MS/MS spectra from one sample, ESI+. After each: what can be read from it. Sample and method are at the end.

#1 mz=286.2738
57.0698 : 44 [C4H9+]
58.0649 : 22
71.0852 : 31
86.0594 : 139 [C4H8NO+]
100.0760 : 209 [C5H10NO+]
118.0865 : 32
268.2632 : 999 [C17H34NO+ (loss of H2O)]
286.2740 : 320 [precursor]
Likely formula C17H35NO2 ([M+H]+, ion C17H36NO2+). Observed at 4.2 min.

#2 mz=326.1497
199.0863 : 999 [C12H11N2O+]
223.1452 : 52
223.1668 : 72
227.0812 : 758 [C13H11N2O2+ (loss of C5H9NO)]
280.1440 : 210 [C17H18N3O+ (loss of CH2O2)]
326.1500 : 176 [precursor]
Likely formula C18H19N3O3 ([M+H]+, ion C18H20N3O3+). Observed at 3.6 min.

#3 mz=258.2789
57.0705 : 338 [C4H9+]
58.0658 : 100 [C3H8N+]
71.0862 : 284 [C5H11+]
76.0763 : 106 [C3H10NO+]
85.1016 : 133 [C6H13+]
108.8983 : 46
222.1168 : 66
222.1441 : 99
247.0445 : 42
258.2790 : 999 [precursor]
Likely formula C16H35NO ([M+H]+, ion C16H36NO+). Observed at 4.2 min.

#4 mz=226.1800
55.0549 : 284 [C4H7+]
57.0706 : 201 [C4H9+]
67.0549 : 233 [C5H7+]
69.0704 : 349 [C5H9+]
71.0494 : 65 [C4H7O+]
71.0859 : 137 [C5H11+]
79.0545 : 121 [C6H7+]
81.0704 : 635 [C6H9+]
83.0860 : 689 [C6H11+]
86.0602 : 92
93.0704 : 194 [C7H9+]
95.0858 : 538 [C7H11+]
97.0652 : 150 [C6H9O+]
97.1015 : 406 [C7H13+]
100.0758 : 133 [C5H10NO+]
107.0858 : 346 [C8H11+]
109.1011 : 106 [C8H13+]
110.0963 : 95 [C7H12N+]
111.0804 : 170 [C7H11O+]
114.0913 : 111 [C6H12NO+]
121.1010 : 352 [C9H13+]
123.1166 : 67 [C9H15+]
124.1121 : 127 [C8H14N+]
125.0960 : 53 [C8H13O+]
131.0851 : 88
135.1170 : 72 [C10H15+ (loss of C3H9NO2)]
138.1272 : 95 [C9H16N+ (loss of C4H8O2)]
163.1479 : 583 [C12H19+ (loss of CH5NO2)]
173.1325 : 147
180.1745 : 999 [C12H22N+ (loss of CH2O2)]
181.1584 : 136 [C12H21O+ (loss of CH3NO)]
190.1582 : 59
198.1852 : 106
208.1697 : 47
221.0505 : 42
226.1797 : 819 [precursor]
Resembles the [M+H-H2O]+ spectrum of FA 13:1;O2 (m/z 227.1642); the precursor differs by +HN -O. Ion formula C13H24NO2+. Most simply O replaced by NH (such as acid to amide), position undetermined. Treat the relationship as a lead only. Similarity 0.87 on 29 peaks. Observed at 3.7 min.

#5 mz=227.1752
69.0704 : 44 [C5H9+]
72.0449 : 27
86.0968 : 999 [C5H12N+]
98.0967 : 30
114.0915 : 134 [C6H12NO+]
154.1589 : 231 [C10H20N+ (loss of C2H3NO2)]
182.1538 : 140 [C11H20NO+ (loss of CH3NO)]
199.1803 : 134 [C11H23N2O+ (loss of CO)]
227.1751 : 246 [precursor]
Ion formula C12H23N2O2+; adduct and structure open. Likely class: Carboxylic acids and derivatives. Observed at 2.7 min.

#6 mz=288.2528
57.0706 : 55 [C4H9+]
70.0657 : 154 [C4H8N+]
71.0861 : 38 [C5H11+]
74.0971 : 20
88.0761 : 647 [C4H10NO+]
106.0865 : 999 [C4H12NO2+]
227.2004 : 246 [C14H27O2+ (loss of C2H7NO)]
270.2412 : 34
288.2545 : 42 [precursor]
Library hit: Lauryl diethanolamide; C16H33NO3; [M+H]+; CCCCCCCCCCCC(=O)N(CCO)CCO. Branching and double-bond position are not determined by this spectrum. Class: Fatty Acyls. Observed at 4.9 min.

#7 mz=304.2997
50.0454 : 33
58.0658 : 495 [C3H8N+]
66.9663 : 34
91.0546 : 997 [C7H7+]
212.2371 : 408 [C14H30N+ (loss of C7H8)]
221.2041 : 146
263.8462 : 41
304.2995 : 999 [precursor]
Benzododecinium, CCCCCCCCCCCC[N+](C)(C)Cc1ccccc1 or a close isomer (C21H38N, [M]+). Likely class: Benzene and substituted derivatives. Observed at 4.7 min.
Candidates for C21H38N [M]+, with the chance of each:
Benzododecinium, CCCCCCCCCCCC[N+](C)(C)Cc1ccccc1 96%
none of these 4%

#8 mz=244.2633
57.0705 : 132 [C4H9+]
58.0657 : 27 [C3H8N+]
61.0640 : 8 [C3H9O+]
62.0607 : 115 [C2H8NO+]
71.0861 : 73 [C5H11+]
85.0650 : 7 [C5H9O+]
85.1016 : 32 [C6H13+]
86.0969 : 23 [C5H12N+]
121.0647 : 9
226.2526 : 76 [C15H32N+ (loss of H2O)]
244.2633 : 999 [precursor]
Likely formula C15H33NO ([M+H]+, ion C15H34NO+). Observed at 4.1 min.
Candidates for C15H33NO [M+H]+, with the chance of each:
2-(tridecan-2-ylamino)ethanol, CCCCCCCCCCCC(C)NCCO 15%
none of these 85%

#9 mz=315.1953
131.0853 : 41 [C10H11+]
145.0646 : 44 [C10H9O+]
147.0805 : 66 [C10H11O+]
157.0644 : 25
171.0801 : 58 [C12H11O+]
173.0957 : 21 [C12H13O+]
187.1115 : 999 [C13H15O+]
199.1112 : 116 [C14H15O+]
209.1310 : 30
213.1272 : 76 [C15H17O+]
227.1431 : 77 [C16H19O+ (loss of C4H8O2)]
269.1896 : 53 [C19H25O+ (loss of CH2O2)]
315.1951 : 258 [precursor]
C20H26O3, seen as [M+H]+. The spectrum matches 1,4a-dimethyl-9-oxo-7-propan-2-yl-3,4,10,10a-tetrahydro-2H-phenanthrene-1-carboxylic acid, CC(C)c1ccc2c(c1)C(=O)CC1C(C)(C(=O)O)CCCC21C (MSI level 2). Compound class: Lipids and lipid-like molecules > Prenol lipids. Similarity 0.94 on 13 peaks. Observed at 5.3 min.

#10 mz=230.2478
53.0030 : 23
55.0548 : 25
57.0705 : 999 [C4H9+]
58.0658 : 20
71.0861 : 706 [C5H11+]
83.0859 : 23
85.1016 : 403 [C6H13+]
87.0446 : 29
144.0805 : 51
212.1068 : 125
230.2476 : 685 [precursor]
Ion formula C14H32NO+; adduct and structure open. Observed at 4.3 min.

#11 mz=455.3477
56.0501 : 47 [C3H6N+]
74.0606 : 70 [C3H8NO+]
81.0704 : 65 [C6H9+]
83.0497 : 27 [C5H7O+]
96.0812 : 23 [C6H10N+]
98.0604 : 60 [C5H8NO+]
107.0858 : 21 [C8H11+]
109.0650 : 17
136.1120 : 123 [C9H14N+]
138.0915 : 21
138.1277 : 48 [C9H16N+]
154.1225 : 14
164.1069 : 529 [C10H14NO+]
182.1175 : 106 [C10H16NO2+]
184.0965 : 11
200.1280 : 150 [C10H18NO3+]
238.2168 : 15
240.1593 : 32 [C13H22NO3+]
255.1700 : 502 [C13H23N2O3+]
256.2269 : 214 [C15H30NO2+]
326.2319 : 23 [C18H32NO4+]
338.2689 : 28 [C20H36NO3+]
366.2627 : 12
437.3375 : 27 [C25H45N2O4+ (loss of H2O)]
455.3474 : 999 [precursor]
Ion formula C25H47N2O5+; adduct and structure open. Observed at 3.9 min.

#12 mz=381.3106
56.0501 : 33 [C3H6N+]
72.0813 : 40 [C4H10N+]
74.0606 : 29 [C3H8NO+]
83.0496 : 49 [C5H7O+]
98.0603 : 282 [C5H8NO+]
107.0858 : 15
126.0550 : 30 [C6H8NO2+]
136.1120 : 67 [C9H14N+]
144.0654 : 29 [C6H10NO3+]
154.1225 : 50 [C9H16NO+]
164.1069 : 180 [C10H14NO+]
181.1334 : 252 [C10H17N2O+]
182.1177 : 55 [C10H16NO2+]
182.1902 : 611 [C12H24N+]
200.1279 : 124 [C10H18NO3+]
317.2942 : 13
363.3002 : 88 [C22H39N2O2+ (loss of H2O)]
381.3105 : 999 [precursor]
Likely formula C22H40N2O3 ([M+H]+, ion C22H41N2O3+). Observed at 4.2 min.
Candidates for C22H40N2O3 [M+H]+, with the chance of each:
CC1(C)CC2(CC(C)(C)N1O)OC1(CCCCCCCCCCC1)NC2=O 29%
CC1(C)CC2(CC(C)(CO)N1)OC1(CCCCCCCCCCC1)NC2=O (in silico) 4%
none of these 67%

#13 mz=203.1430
69.0704 : 600 [C5H9+]
81.0702 : 83 [C6H9+]
93.0702 : 119 [C7H9+]
95.0493 : 268 [C6H7O+]
95.0858 : 139 [C7H11+]
97.0648 : 166 [C6H9O+]
105.0700 : 239 [C8H9+ (loss of C6H10O)]
107.0856 : 143 [C8H11+ (loss of C6H8O)]
109.0647 : 89 [C7H9O+ (loss of C7H10)]
119.0857 : 301 [C9H11+ (loss of C5H8O)]
121.1006 : 102 [C9H13+ (loss of C5H6O)]
128.0621 : 70 [C10H8+•]
131.0853 : 203 [C10H11+ (loss of C4H8O)]
133.1010 : 187 [C10H13+ (loss of C4H6O)]
142.0772 : 101 [C11H10+•]
143.0855 : 246 [C11H11+ (loss of C3H8O)]
145.1008 : 245 [C11H13+ (loss of C3H6O)]
147.0805 : 70 [C10H11O+ (loss of C4H8)]
147.1167 : 102 [C11H15+ (loss of C3H4O)]
156.0931 : 86 [C12H12+•]
157.1010 : 422 [C12H13+ (loss of C2H6O)]
159.1166 : 336 [C12H15+ (loss of C2H4O)]
159.8876 : 68
161.0952 : 164
161.1315 : 96
170.1088 : 181 [C13H14+•]
173.1319 : 98 [C13H17+ (loss of CH2O)]
175.1479 : 113 [C13H19+ (loss of CO)]
185.1325 : 391 [C14H17+ (loss of H2O)]
203.1429 : 999 [precursor]
Ion formula C14H19O+; adduct and structure open. Observed at 5.1 min.

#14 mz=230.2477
57.0705 : 999 [C4H9+]
70.1041 : 29
71.0860 : 693 [C5H11+]
85.1016 : 337 [C6H13+]
116.9491 : 36
148.0860 : 51
149.8115 : 32
199.1303 : 30
223.1731 : 44
223.1943 : 32
230.2477 : 618 [precursor]
Ion formula C14H32NO+; adduct and structure open. Observed at 5.3 min.

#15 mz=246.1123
80.0500 : 81 [C5H6N+]
93.0702 : 50 [C7H9+]
94.0655 : 42 [C6H8N+]
105.0701 : 24
107.0494 : 72 [C7H7O+]
108.0446 : 36
121.0648 : 999 [C8H9O+]
133.0647 : 93 [C9H9O+]
188.1069 : 70 [C12H14NO+ (loss of C2H2O2)]
198.0907 : 26
200.1068 : 413 [C13H14NO+ (loss of CH2O2)]
228.1016 : 561 [C14H14NO2+ (loss of H2O)]
Ion formula C14H16NO3+; adduct and structure open. Observed at 2.7 min.

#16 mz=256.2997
55.0550 : 96 [C4H7+]
57.0706 : 263 [C4H9+]
69.0706 : 91 [C5H9+]
70.0656 : 49
71.0859 : 203 [C5H11+]
71.8972 : 38
75.1105 : 39
83.0861 : 59 [C6H11+]
144.1742 : 255 [C9H22N+]
196.1419 : 88
223.1545 : 82
223.1772 : 52
256.2998 : 999 [precursor]
Ion formula C17H38N+; adduct and structure open. Likely class: Organonitrogen compounds. Observed at 4.1 min.

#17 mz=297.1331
69.0340 : 40
73.0473 : 23
81.0339 : 23
81.0703 : 21
91.0576 : 32
105.0702 : 20
107.0857 : 40
109.1015 : 21
111.0442 : 20
123.0803 : 20
133.0648 : 999 [C9H9O+]
151.0754 : 27
223.1703 : 27
266.9987 : 46
281.0511 : 23
283.0294 : 121
Likely formula C15H20O6 ([M+H]+, ion C15H21O6+). Likely class: Benzene and substituted derivatives. Observed at 4.6 min.

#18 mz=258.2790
55.0550 : 33
57.0705 : 999 [C4H9+]
58.0658 : 66 [C3H8N+]
62.0607 : 63 [C2H8NO+]
69.0705 : 38
71.0861 : 710 [C5H11+]
72.0449 : 95
76.0761 : 29
83.0860 : 23
85.1016 : 343 [C6H13+]
212.2377 : 42 [C14H30N+ (loss of C2H6O)]
230.2476 : 369 [C14H32NO+ (loss of C2H4)]
240.2321 : 152
258.2787 : 586 [precursor]
Likely formula C16H35NO ([M+H]+, ion C16H36NO+). Observed at 5.4 min.

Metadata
MS platform: Q Exactive HF
Run type: medium control
Data set: Pseudomonas donghuensis - fungistatic metabolite - Kinetic profile
